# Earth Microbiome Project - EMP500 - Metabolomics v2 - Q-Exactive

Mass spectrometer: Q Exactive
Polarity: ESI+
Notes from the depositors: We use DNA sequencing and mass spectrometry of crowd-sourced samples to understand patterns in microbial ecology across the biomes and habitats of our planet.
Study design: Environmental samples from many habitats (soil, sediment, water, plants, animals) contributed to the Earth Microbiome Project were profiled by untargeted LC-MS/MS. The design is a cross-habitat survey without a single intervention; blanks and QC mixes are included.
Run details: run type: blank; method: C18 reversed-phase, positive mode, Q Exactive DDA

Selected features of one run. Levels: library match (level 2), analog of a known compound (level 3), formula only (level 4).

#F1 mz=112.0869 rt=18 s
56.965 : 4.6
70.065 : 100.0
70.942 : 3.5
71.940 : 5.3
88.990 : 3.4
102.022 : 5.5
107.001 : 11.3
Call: Composition C5H10N3+; not identified further. Estimated probability 1.00.
Peaks:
- 70.065 = C4H8N+ loss of CH2N2
Candidates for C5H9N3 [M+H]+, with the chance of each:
- 2,5-dihydropyrrole-1-carboximidamide, N=C(N)N1CC=CC1: 0.47
- pyrrolidin-2-ylcyanamide, N#CNC1CCCN1: 0.17
- none of these: 0.36

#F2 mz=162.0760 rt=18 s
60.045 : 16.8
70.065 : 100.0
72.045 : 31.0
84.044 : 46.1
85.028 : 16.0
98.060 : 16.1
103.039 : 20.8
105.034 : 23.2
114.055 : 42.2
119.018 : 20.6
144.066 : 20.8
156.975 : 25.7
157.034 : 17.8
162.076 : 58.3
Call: Composition C6H12NO4+; not identified further. Estimated probability 1.00.
Peaks:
- 60.045 = C2H6NO+ loss of C4H6O3
- 70.065 = C4H8N+ loss of C2H4O4
- 72.045 = C3H6NO+ loss of C3H6O3
- 84.044 = C4H6NO+ loss of C2H6O3
- 85.028 = C4H5O2+ loss of C2H7NO2
- 98.060 = C5H8NO+ loss of CH2O2 + H2O
- 103.039 = C4H7O3+ loss of C2H5NO
- 114.055 = C5H8NO2+ loss of CH4O2
- 144.066 = C6H10NO3+ loss of H2O
- 162.076 = C6H12NO4+ (precursor)

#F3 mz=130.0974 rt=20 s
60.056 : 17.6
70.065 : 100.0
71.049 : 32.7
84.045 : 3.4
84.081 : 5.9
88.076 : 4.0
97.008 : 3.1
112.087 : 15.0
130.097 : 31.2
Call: Composition C5H12N3O+; not identified further. Estimated probability 1.00.
Peaks:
- 70.065 = C4H8N+ loss of CH4N2O
- 71.049 = C4H7O+ loss of CH5N3
- 88.076 = C4H10NO+ loss of CH2N2
- 112.087 = C5H10N3+ loss of H2O
- 130.097 = C5H12N3O+ (precursor)

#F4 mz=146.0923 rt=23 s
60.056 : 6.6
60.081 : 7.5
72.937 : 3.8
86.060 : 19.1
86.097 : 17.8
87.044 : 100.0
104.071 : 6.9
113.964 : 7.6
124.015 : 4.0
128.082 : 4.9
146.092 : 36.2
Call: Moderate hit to 4-guanidinobutanoic acid, NC(N)=NCCCC(=O)O; C5H11N3O2 as [M+H]+. The formula is firmer than the structure. Belongs to Organic acids and derivatives / Carboxylic acids and derivatives.
Peaks:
- 60.081 = C3H10N+ loss of C2H2N2O2
- 86.060 = C4H8NO+ loss of CH4N2O
- 87.044 = C4H7O2+ loss of CH5N3
- 104.071 = C4H10NO2+ loss of CH2N2
- 128.082 = C5H10N3O+ loss of H2O
- 146.092 = C5H12N3O2+ (precursor)

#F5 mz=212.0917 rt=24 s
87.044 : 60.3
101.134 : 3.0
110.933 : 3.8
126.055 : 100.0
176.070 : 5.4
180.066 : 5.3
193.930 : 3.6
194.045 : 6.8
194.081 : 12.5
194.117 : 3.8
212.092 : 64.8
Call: Ion C10H14NO4+, likely [M+H]+ of C10H13NO4; structure open. Estimated probability 0.91.
Peaks:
- 87.044 = C4H7O2+ loss of C6H7NO2
- 126.055 = C6H8NO2+ loss of C4H6O2
- 176.070 = C10H10NO2+ loss of 2 H2O
- 180.066 = C9H10NO3+ loss of CH4O
- 194.081 = C10H12NO3+ loss of H2O
- 212.092 = C10H14NO4+ (precursor)
Candidates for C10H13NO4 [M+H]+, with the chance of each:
- 4-(3-hydroxy-2-methyl-4-oxo-1-pyridinyl)butanoic acid, Cc1c(O)c(=O)ccn1CCCC(=O)O: 0.12
- 4-[5-hydroxy-2-(hydroxymethyl)pyridin-1-ium-1-yl]butanoate, O=C([O-])CCC[n+]1cc(O)ccc1CO: 0.04
- none of these: 0.84

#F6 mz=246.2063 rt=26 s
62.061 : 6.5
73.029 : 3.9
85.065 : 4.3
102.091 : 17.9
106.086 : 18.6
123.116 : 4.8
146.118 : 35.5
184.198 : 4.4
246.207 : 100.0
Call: Ion C13H28NO3+, likely [M+H]+ of C13H27NO3; structure open. Estimated probability 0.97.
Peaks:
- 62.061 = C2H8NO+ loss of C11H20O2
- 73.029 = C3H5O2+ loss of C10H23NO
- 85.065 = C5H9O+ loss of C8H19NO2
- 102.091 = C5H12NO+ loss of C8H16O2
- 106.086 = C4H12NO2+ loss of C9H16O
- 123.116 = C9H15+ loss of C4H13NO3
- 146.118 = C7H16NO2+ loss of C6H12O
- 246.207 = C13H28NO3+ (precursor)
Candidates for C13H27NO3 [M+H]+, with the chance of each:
- CC1(C)CC(O)CC(C)(C)N1CCOCCO (in silico): 0.18
- CC1(C)CC(OCCO)CC(C)(C)N1CCO: 0.05
- CC(C)(O)CON1C(C)(C)CC(O)CC1(C)C: 0.03
- none of these: 0.74

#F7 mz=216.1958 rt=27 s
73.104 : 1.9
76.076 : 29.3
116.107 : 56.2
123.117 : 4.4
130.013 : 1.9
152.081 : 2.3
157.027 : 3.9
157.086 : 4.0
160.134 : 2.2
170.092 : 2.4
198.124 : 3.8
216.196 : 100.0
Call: Ion C12H26NO2+, likely [M+H]+ of C12H25NO2; structure open. Estimated probability 0.98.
Peaks:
- 76.076 = C3H10NO+ loss of C9H16O
- 116.107 = C6H14NO+ loss of C6H12O
- 123.117 = C9H15+ loss of C3H11NO2
- 216.196 = C12H26NO2+ (precursor)
Candidates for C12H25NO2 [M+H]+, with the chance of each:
- 1-(2-hydroxypropyl)-2,2,6,6-tetramethylpiperidin-4-ol, CC(O)CN1C(C)(C)CC(O)CC1(C)C: 0.30
- 1-(3-hydroxypropyl)-2,2,6,6-tetramethylpiperidin-4-ol, CC1(C)CC(O)CC(C)(C)N1CCCO (in silico): 0.08
- 1-(2-methoxyethyl)-2,2,6,6-tetramethylpiperidin-4-ol, COCCN1C(C)(C)CC(O)CC1(C)C: 0.04
- none of these: 0.58

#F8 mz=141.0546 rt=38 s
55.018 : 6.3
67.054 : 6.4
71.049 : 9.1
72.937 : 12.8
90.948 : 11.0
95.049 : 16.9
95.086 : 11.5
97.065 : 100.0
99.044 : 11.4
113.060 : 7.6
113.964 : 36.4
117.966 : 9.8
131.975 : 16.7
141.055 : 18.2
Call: Ion C7H9O3+, likely [M+H]+ of C7H8O3; structure open. Estimated probability 0.93.
Peaks:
- 55.018 = C3H3O+ loss of C4H6O2
- 67.054 = C5H7+ loss of C2H2O3
- 71.049 = C4H7O+ loss of C3H2O2
- 95.049 = C6H7O+ loss of CH2O2
- 97.065 = C6H9O+ loss of CO2
- 99.044 = C5H7O2+ loss of C2H2O
- 113.060 = C6H9O2+ loss of CO
- 141.055 = C7H9O3+ (precursor)

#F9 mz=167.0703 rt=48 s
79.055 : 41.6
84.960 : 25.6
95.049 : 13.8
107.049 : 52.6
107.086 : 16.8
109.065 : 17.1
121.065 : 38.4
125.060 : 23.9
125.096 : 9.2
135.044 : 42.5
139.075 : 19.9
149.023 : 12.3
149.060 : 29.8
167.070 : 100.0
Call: Composition C9H11O3+; not identified further. Estimated probability 1.00.
Peaks:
- 79.055 = C6H7+ loss of C3H4O3
- 95.049 = C6H7O+ loss of C3H4O2
- 107.049 = C7H7O+ loss of C2H4O2
- 109.065 = C7H9O+ loss of C2H2O2
- 121.065 = C8H9O+ loss of CH2O2
- 125.060 = C7H9O2+ loss of C2H2O
- 135.044 = C8H7O2+ loss of CH4O
- 139.075 = C8H11O2+ loss of CO
- 149.060 = C9H9O2+ loss of H2O
- 167.070 = C9H11O3+ (precursor)

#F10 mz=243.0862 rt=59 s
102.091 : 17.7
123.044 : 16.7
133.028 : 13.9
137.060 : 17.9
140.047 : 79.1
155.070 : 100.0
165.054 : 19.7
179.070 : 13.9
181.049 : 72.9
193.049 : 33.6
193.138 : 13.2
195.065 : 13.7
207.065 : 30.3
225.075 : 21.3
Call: Ion C11H15O6+, likely [M+H]+ of C11H14O6; structure open. Likely class: Organooxygen compounds. Estimated probability 0.98.
Peaks:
- 123.044 = C7H7O2+ loss of C4H8O4
- 133.028 = C8H5O2+ loss of C3H10O4
- 137.060 = C8H9O2+ loss of C3H6O4
- 140.047 = C7H8O3+•
- 155.070 = C8H11O3+ loss of C3H4O3
- 165.054 = C9H9O3+ loss of C2H6O3
- 179.070 = C10H11O3+ loss of CH2O2 + H2O
- 181.049 = C9H9O4+ loss of C2H6O2
- 193.049 = C10H9O4+ loss of CH6O2
- 195.065 = C10H11O4+ loss of CH4O2
- 207.065 = C11H11O4+ loss of 2 H2O
- 225.075 = C11H13O5+ loss of H2O
Candidates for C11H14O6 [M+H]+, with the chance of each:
- 2,3-dihydroxy-1-(4-hydroxy-3,5-dimethoxyphenyl)propan-1-one, COc1cc(C(=O)C(O)CO)cc(OC)c1O: 0.48
- methyl 2-hydroxy-2-(4-hydroxy-3,5-dimethoxyphenyl)acetate, COC(=O)C(O)c1cc(OC)c(O)c(OC)c1: 0.04
- none of these: 0.48

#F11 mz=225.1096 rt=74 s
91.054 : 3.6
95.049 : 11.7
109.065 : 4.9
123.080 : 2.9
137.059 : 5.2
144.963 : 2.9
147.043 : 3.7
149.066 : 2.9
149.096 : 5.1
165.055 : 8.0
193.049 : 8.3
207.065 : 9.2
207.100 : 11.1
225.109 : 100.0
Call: Ion C10H18NaO4+, likely [M+Na]+ of C10H18O4; structure open. Estimated probability 0.96.
Peaks:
- 91.054 = C7H7+ loss of C3H11NaO4
- 95.049 = C6H7O+ loss of C4H11NaO3
- 109.065 = C7H9O+ loss of C3H9NaO3
- 123.080 = C8H11O+ loss of C2H7NaO3
- 137.059 = C8H9O2+ loss of C2H9NaO2
- 149.096 = C10H13O+ loss of H5NaO3
- 207.100 = C10H16NaO3+ loss of H2O
- 225.109 = C10H18NaO4+ (precursor)
Candidates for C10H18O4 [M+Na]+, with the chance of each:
- Sebacic acid, O=C(O)CCCCCCCCC(=O)O: 0.15
- none of these: 0.85

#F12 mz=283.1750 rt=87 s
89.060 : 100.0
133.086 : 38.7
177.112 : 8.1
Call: Neutral formula C12H26O7 ([M+H]+); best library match Hexaethylene glycol, SMILES OCCOCCOCCOCCOCCOCCO. Stereochemistry is not determined. Belongs to Organooxygen compounds.
Peaks:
- 89.060 = C4H9O2+ (*CCOCCO)
- 133.086 = C6H13O3+ (*CCOCCOCCO)
- 177.112 = C8H17O4+ (*CCOCCOCCOCCO)
